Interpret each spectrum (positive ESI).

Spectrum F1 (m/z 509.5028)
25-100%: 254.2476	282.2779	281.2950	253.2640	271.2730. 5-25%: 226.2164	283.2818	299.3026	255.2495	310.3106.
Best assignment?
Likely formula C32H64N2O2 ([M+H]+, ion C32H65N2O2+). Likely class: Fatty Acyls. Confidence 0.94. Elutes at 624 s.
Peak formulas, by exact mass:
310.3106 C20H40NO+
282.2779 C18H36NO+
281.2950 C18H37N2+
271.2730 C16H35N2O+
254.2476 C16H32NO+
253.2640 C16H33N2+
226.2164 C14H28NO+
Structure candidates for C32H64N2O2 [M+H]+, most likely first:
N-[2-(tetradecanoylamino)ethyl]hexadecanamide, CCCCCCCCCCCCCCCC(=O)NCCNC(=O)CCCCCCCCCCCCC (0.50)
other (0.50)

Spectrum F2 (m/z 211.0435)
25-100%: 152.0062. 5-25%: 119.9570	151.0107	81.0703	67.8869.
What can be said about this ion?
No annotation. Elutes at 658 s.

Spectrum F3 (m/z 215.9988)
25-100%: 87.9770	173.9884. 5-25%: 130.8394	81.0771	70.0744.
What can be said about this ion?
No annotation. Elutes at 638 s.

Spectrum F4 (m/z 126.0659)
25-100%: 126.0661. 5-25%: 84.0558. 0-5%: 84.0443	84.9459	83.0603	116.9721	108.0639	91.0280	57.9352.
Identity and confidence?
Likely formula C5H7N3O ([M+H]+, ion C5H8N3O+). Confidence 0.99. Elutes at 691 s.
Peak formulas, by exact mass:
126.0661 C5H8N3O+ (precursor)
91.0280 C5H3N2+
84.0558 C3H6N3+
84.0443 C4H6NO+
83.0603 C4H7N2+
Structure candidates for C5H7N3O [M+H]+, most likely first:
1-Methylcytosine, Cn1ccc(N)nc1=O (0.35)
2-amino-4-hydroxy-6-methylpyrimidine, Cc1cc(O)nc(N)n1 (0.13)
1-(5-aminopyrazol-1-yl)ethanone, CC(=O)n1nccc1N (0.05)
other (0.47)

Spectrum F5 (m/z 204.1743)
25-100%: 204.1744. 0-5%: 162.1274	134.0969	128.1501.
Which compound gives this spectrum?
The ion is C14H22N+. Confidence 0.97. Elutes at 652 s.
Peak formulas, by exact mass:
204.1744 C14H22N+ (precursor)
162.1274 C11H16N+
134.0969 C9H12N+

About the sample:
Sample origin: Rattus
Mass spectrometer: Q Exactive
Preparation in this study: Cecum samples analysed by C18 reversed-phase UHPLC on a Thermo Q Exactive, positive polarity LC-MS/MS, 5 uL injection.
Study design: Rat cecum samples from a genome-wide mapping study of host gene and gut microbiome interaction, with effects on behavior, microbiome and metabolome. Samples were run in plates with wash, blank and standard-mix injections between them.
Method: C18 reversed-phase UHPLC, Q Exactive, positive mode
Material: cecum
Dataset: SEED - Rat Cecum
Tags: SEED, CMI, rat, cecum
Accession: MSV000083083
